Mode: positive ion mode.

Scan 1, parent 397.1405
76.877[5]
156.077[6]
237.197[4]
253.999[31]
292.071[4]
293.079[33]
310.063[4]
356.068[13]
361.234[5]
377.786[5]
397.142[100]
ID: Not annotated. Retention 6.5 min.

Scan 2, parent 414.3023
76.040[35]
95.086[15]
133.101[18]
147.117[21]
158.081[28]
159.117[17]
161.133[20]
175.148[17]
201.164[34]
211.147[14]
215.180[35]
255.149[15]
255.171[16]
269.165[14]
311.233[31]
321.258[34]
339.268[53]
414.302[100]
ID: Composition C26H40NO3+; not identified further. Likely class: Steroids and steroid derivatives. Confidence 1.00. Retention 6.0 min.
Peaks: 414.302 C26H40NO3+ (precursor); 339.268 C24H35O+ (C2H5NO2 lost); 321.258 C24H33+ (C2H7NO3 lost); 215.180 C16H23+; 201.164 C15H21+; 175.148 C13H19+; 161.133 C12H17+; 159.117 C12H15+; 158.081 C7H12NO3+; 147.117 C11H15+; 133.101 C10H13+; 95.086 C7H11+; 76.040 C2H6NO2+

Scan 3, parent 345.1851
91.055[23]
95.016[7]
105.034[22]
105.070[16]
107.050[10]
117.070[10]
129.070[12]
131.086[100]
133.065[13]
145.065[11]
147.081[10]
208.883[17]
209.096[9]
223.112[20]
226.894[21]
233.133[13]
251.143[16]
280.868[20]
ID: Tentative composition C24H25O2+. Confidence 0.84. Retention 6.7 min.
Peaks: 251.143 C18H19O+ (C6H6O lost); 233.133 C18H17+; 223.112 C16H15O+; 209.096 C15H13O+; 147.081 C10H11O+; 145.065 C10H9O+; 133.065 C9H9O+; 131.086 C10H11+; 129.070 C10H9+; 117.070 C9H9+; 107.050 C7H7O+; 105.070 C8H9+; 105.034 C7H5O+; 91.055 C7H7+

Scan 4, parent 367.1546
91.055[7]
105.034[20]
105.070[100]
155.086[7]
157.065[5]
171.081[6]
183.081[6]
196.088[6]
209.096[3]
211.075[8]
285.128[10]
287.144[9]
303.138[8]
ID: Tentative composition C22H23O5+. Confidence 0.56. Retention 6.4 min.
Peaks: 303.138 C21H19O2+ (CH2O2 + H2O lost); 287.144 C21H19O+ (CH4O4 lost); 285.128 C21H17O+ (CH6O4 lost); 211.075 C14H11O2+; 183.081 C13H11O+; 171.081 C12H11O+; 157.065 C11H9O+; 155.086 C12H11+; 105.070 C8H9+; 105.034 C7H5O+; 91.055 C7H7+

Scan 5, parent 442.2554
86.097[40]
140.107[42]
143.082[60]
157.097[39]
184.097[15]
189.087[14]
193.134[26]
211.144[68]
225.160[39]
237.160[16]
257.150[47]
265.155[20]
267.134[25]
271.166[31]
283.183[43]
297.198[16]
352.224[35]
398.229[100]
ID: Composition C21H36N3O7+; not identified further. Confidence 0.93. Retention 6.2 min.
Peaks: 398.229 C19H32N3O6+ (C2H4O lost); 352.224 C18H30N3O4+ (C3H6O3 lost); 271.166 C13H23N2O4+; 267.134 C13H19N2O4+; 265.155 C14H21N2O3+; 257.150 C12H21N2O4+; 237.160 C13H21N2O2+; 225.160 C12H21N2O2+; 211.144 C11H19N2O2+; 193.134 C11H17N2O+; 189.087 C7H13N2O4+; 184.097 C9H14NO3+; 157.097 C7H13N2O2+; 143.082 C6H11N2O2+; 140.107 C8H14NO+; 86.097 C5H12N+

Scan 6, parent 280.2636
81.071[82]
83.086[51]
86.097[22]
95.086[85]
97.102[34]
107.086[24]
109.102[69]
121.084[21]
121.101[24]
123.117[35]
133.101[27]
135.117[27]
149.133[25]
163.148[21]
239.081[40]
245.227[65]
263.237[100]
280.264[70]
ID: Composition C18H34NO+; not identified further. Confidence 0.99. Retention 7.0 min.
Peaks: 280.264 C18H34NO+ (precursor); 263.237 C18H31O+ (NH3 lost); 245.227 C18H29+ (H2O + NH3 lost); 163.148 C12H19+; 149.133 C11H17+; 135.117 C10H15+; 133.101 C10H13+; 123.117 C9H15+; 121.101 C9H13+; 109.102 C8H13+; 107.086 C8H11+; 97.102 C7H13+; 95.086 C7H11+; 86.097 C5H12N+; 83.086 C6H11+; 81.071 C6H9+

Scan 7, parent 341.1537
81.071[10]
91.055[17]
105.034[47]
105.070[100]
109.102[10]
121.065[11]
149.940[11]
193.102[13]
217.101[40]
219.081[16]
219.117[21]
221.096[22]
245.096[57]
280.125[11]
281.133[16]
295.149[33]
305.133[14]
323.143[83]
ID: Composition C24H21O2+; not identified further. Confidence 0.99. Retention 6.5 min.
Peaks: 323.143 C24H19O+ (H2O lost); 305.133 C24H17+ (2 H2O lost); 295.149 C23H19+ (CH2O2 lost); 281.133 C22H17+ (C2H4O2 lost); 280.125 C22H16+•; 245.096 C18H13O+ (C6H8O lost); 221.096 C16H13O+; 219.117 C17H15+; 219.081 C16H11O+; 217.101 C17H13+; 193.102 C15H13+; 121.065 C8H9O+; 109.102 C8H13+; 105.070 C8H9+; 105.034 C7H5O+; 91.055 C7H7+; 81.071 C6H9+

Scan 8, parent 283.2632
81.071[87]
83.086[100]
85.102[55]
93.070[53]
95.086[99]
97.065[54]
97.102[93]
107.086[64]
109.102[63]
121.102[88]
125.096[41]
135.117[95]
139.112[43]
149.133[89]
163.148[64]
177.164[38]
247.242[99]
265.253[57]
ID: Composition C18H35O2+; not identified further. Confidence 1.00. Retention 6.7 min.
Peaks: 265.253 C18H33O+ (H2O lost); 247.242 C18H31+ (2 H2O lost); 149.133 C11H17+; 139.112 C9H15O+; 135.117 C10H15+; 125.096 C8H13O+; 121.102 C9H13+; 109.102 C8H13+; 107.086 C8H11+; 97.102 C7H13+; 97.065 C6H9O+; 95.086 C7H11+; 93.070 C7H9+; 85.102 C6H13+; 83.086 C6H11+; 81.071 C6H9+

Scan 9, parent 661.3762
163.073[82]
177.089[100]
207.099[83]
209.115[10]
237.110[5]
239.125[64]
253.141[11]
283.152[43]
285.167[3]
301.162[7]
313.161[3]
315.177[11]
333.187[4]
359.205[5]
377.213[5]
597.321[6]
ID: Unknown. Retention 6.0 min.

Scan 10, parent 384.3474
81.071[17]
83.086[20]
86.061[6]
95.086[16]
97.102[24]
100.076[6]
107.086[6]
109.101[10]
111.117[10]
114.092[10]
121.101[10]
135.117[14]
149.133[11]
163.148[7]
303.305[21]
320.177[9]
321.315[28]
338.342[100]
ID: Likely formula C23H45NO3 ([M+H]+, ion C23H46NO3+). Confidence 0.97. Retention 7.3 min.
Peaks: 338.342 C22H44NO+ (CH2O2 lost); 321.315 C22H41O+ (CH5NO2 lost); 303.305 C22H39+ (CH7NO3 lost); 163.148 C12H19+; 149.133 C11H17+; 135.117 C10H15+; 121.101 C9H13+; 114.092 C6H12NO+; 111.117 C8H15+; 109.101 C8H13+; 107.086 C8H11+; 100.076 C5H10NO+; 97.102 C7H13+; 95.086 C7H11+; 86.061 C4H8NO+; 83.086 C6H11+; 81.071 C6H9+
Ranked candidates for C23H45NO3 [M+H]+: 23-amino-23-oxotricosanoic acid, NC(=O)CCCCCCCCCCCCCCCCCCCCCC(=O)O, p=0.14; something else, p=0.86

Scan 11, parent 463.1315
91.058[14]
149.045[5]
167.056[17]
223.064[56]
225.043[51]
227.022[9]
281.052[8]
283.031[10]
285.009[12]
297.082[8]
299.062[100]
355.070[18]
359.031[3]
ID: Composition C23H22F3N2O3S+; not identified further. Confidence 0.92. Retention 6.9 min.
Peaks: 355.070 C19H10F3N2O2+; 299.062 C16H9F2N2O2+; 297.082 C20H10FN2+; 281.052 C16H7F2N2O+; 91.058 C4H11S+

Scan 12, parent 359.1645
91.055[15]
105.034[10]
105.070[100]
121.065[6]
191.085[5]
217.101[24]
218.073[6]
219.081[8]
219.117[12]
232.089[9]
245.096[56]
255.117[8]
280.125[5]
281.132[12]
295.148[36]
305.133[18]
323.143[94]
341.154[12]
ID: Composition C24H23O3+; not identified further. Confidence 0.98. Retention 6.5 min.
Peaks: 341.154 C24H21O2+ (H2O lost); 323.143 C24H19O+ (2 H2O lost); 305.133 C24H17+ (3 H2O lost); 295.148 C23H19+ (CH2O2 + H2O lost); 281.132 C22H17+ (C2H6O3 lost); 255.117 C20H15+; 245.096 C18H13O+; 219.117 C17H15+; 219.081 C16H11O+; 217.101 C17H13+; 191.085 C15H11+; 121.065 C8H9O+; 105.070 C8H9+; 105.034 C7H5O+; 91.055 C7H7+

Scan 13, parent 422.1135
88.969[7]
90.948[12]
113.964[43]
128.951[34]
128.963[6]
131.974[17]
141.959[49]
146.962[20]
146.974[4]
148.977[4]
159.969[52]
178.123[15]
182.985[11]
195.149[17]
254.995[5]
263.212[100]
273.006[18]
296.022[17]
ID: No confident match or formula. Retention 6.2 min.

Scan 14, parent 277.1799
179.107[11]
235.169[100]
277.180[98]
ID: Composition C17H25O3+; not identified further. Confidence 0.99. Retention 6.1 min.
Peaks: 277.180 C17H25O3+ (precursor); 235.169 C15H23O2+ (C2H2O lost); 179.107 C11H15O2+ (C6H10O lost)

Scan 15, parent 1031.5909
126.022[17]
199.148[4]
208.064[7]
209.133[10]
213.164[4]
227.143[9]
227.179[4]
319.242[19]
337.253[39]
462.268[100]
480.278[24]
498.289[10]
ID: Composition C52H91N2O14S2+; not identified further. Likely class: Steroids and steroid derivatives. Confidence 1.00. Retention 6.0 min.
Peaks: 480.278 C26H42NO5S+; 462.268 C26H40NO4S+; 227.143 C16H19O+; 213.164 C16H21+; 208.064 C7H14NO4S+; 199.148 C15H19+; 126.022 C2H8NO3S+
Ranked candidates for C26H45NO7S [2M+H]+: Taurocholic acid, CC(CCC(=O)NCCS(=O)(=O)O)C1CCC2C3C(O)CC4CC(O)CCC4(C)C3CC(O)C12C, p=0.30; something else, p=0.70

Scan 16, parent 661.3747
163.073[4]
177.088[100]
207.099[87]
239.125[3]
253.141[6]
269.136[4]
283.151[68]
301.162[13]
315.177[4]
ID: No annotation. Retention 6.1 min.

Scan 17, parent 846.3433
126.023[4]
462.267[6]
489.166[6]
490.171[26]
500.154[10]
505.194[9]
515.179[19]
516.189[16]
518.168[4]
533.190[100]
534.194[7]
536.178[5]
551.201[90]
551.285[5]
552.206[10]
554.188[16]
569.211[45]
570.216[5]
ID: Not annotated. Retention 6.0 min.

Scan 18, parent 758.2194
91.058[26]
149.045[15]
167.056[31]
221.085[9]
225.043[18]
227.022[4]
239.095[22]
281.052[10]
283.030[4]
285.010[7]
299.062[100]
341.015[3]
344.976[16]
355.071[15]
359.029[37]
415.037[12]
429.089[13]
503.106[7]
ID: Not annotated. Retention 7.4 min.

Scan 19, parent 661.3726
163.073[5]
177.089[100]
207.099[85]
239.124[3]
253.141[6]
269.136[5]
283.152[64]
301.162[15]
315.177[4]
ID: Unknown. Retention 6.2 min.

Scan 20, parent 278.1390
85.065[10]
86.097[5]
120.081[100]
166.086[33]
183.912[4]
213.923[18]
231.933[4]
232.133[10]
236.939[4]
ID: Likely formula C15H19NO4 ([M+H]+, ion C15H20NO4+). Likely class: Carboxylic acids and derivatives. Confidence 0.95. Retention 6.0 min.
Peaks: 232.133 C14H18NO2+ (CH2O2 lost); 166.086 C9H12NO2+; 120.081 C8H10N+; 86.097 C5H12N+; 85.065 C5H9O+
Ranked candidates for C15H19NO4 [M+H]+: CC(C)CC(=O)C(=O)NC(Cc1ccccc1)C(=O)O (in silico), p=0.15; CCC(C)C(=O)C(=O)NC(Cc1ccccc1)C(=O)O (in silico), p=0.03; something else, p=0.82

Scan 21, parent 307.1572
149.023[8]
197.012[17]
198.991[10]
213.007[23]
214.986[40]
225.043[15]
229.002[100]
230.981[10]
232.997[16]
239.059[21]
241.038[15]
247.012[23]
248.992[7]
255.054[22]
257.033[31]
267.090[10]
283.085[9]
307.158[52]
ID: No confident match or formula. Retention 6.7 min.

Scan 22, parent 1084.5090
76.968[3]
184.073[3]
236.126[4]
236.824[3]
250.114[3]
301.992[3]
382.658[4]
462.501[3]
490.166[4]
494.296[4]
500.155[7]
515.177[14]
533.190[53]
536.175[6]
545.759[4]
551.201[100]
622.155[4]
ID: No annotation. Retention 6.0 min.

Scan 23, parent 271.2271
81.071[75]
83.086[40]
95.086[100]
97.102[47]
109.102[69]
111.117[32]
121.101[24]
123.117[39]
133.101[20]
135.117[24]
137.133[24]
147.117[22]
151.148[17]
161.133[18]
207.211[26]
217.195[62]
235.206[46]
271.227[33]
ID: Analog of 12-Hydroxy lauric acid (O=C(O)CCCCCCCCCCCO); mass difference +54.0470, +C4H6. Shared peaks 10, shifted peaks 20. That gives C16H30O3 ([M+H]+). The scaffold is a hypothesis. Retention 6.6 min.
Peaks: 271.227 C16H31O3+ (precursor); 235.206 C16H27O+ (2 H2O lost); 217.195 C16H25+ (3 H2O lost); 151.148 C11H19+; 147.117 C11H15+; 137.133 C10H17+; 135.117 C10H15+; 133.101 C10H13+; 123.117 C9H15+; 121.101 C9H13+; 111.117 C8H15+; 109.102 C8H13+; 97.102 C7H13+; 95.086 C7H11+; 83.086 C6H11+; 81.071 C6H9+

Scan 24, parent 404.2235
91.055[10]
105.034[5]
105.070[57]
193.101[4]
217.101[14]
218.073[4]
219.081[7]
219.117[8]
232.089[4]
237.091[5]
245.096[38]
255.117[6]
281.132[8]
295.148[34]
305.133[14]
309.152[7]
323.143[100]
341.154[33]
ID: Likely formula C26H26O3 ([M+NH4]+, ion C26H30NO3+). Confidence 0.93. Retention 6.5 min.
Peaks: 341.154 C24H21O2+ (C2H9NO lost); 323.143 C24H19O+ (C2H11NO2 lost); 305.133 C24H17+ (C2H13NO3 lost); 295.148 C23H19+; 255.117 C20H15+; 245.096 C18H13O+; 237.091 C16H13O2+; 219.117 C17H15+; 219.081 C16H11O+; 217.101 C17H13+; 193.101 C15H13+; 105.070 C8H9+; 105.034 C7H5O+; 91.055 C7H7+

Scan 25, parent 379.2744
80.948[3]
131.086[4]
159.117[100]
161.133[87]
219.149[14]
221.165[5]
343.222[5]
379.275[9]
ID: Composition C25H35N2O+; not identified further. Confidence 1.00. Retention 6.8 min.
Peaks: 379.275 C25H35N2O+ (precursor); 221.165 C13H21N2O+; 219.149 C13H19N2O+; 161.133 C12H17+; 159.117 C12H15+

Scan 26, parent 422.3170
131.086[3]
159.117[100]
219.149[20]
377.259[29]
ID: Composition C27H40N3O+; not identified further. Confidence 1.00. Retention 6.7 min.
Peaks: 377.259 C25H33N2O+ (C2H7N lost); 219.149 C13H19N2O+; 159.117 C12H15+

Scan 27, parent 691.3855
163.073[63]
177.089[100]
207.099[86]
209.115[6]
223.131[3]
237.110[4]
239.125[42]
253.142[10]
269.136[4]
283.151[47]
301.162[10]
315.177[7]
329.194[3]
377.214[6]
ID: No annotation. Retention 6.0 min.

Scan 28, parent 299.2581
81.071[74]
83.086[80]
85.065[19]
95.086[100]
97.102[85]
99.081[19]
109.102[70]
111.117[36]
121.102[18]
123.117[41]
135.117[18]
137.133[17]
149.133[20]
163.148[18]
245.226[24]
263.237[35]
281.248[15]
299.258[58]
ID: Composition C18H35O3+; not identified further. Confidence 1.00. Retention 6.8 min.
Peaks: 299.258 C18H35O3+ (precursor); 281.248 C18H33O2+ (H2O lost); 263.237 C18H31O+ (2 H2O lost); 245.226 C18H29+ (3 H2O lost); 163.148 C12H19+; 149.133 C11H17+; 137.133 C10H17+; 135.117 C10H15+; 123.117 C9H15+; 121.102 C9H13+; 111.117 C8H15+; 109.102 C8H13+; 99.081 C6H11O+; 97.102 C7H13+; 95.086 C7H11+; 85.065 C5H9O+; 83.086 C6H11+; 81.071 C6H9+

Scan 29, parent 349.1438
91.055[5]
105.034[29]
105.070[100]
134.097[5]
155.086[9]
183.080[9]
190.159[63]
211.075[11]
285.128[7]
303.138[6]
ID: Composition C22H21O4+; not identified further. Confidence 0.99. Retention 6.3 min.
Peaks: 303.138 C21H19O2+ (CH2O2 lost); 285.128 C21H17O+ (CH2O2 + H2O lost); 211.075 C14H11O2+; 183.080 C13H11O+; 155.086 C12H11+; 105.070 C8H9+; 105.034 C7H5O+; 91.055 C7H7+

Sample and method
MS platform: Q Exactive
Run type: medium control
Extract: PPL SPE, not acidified
Method: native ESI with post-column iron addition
Medium: iron-supplemented medium
Study: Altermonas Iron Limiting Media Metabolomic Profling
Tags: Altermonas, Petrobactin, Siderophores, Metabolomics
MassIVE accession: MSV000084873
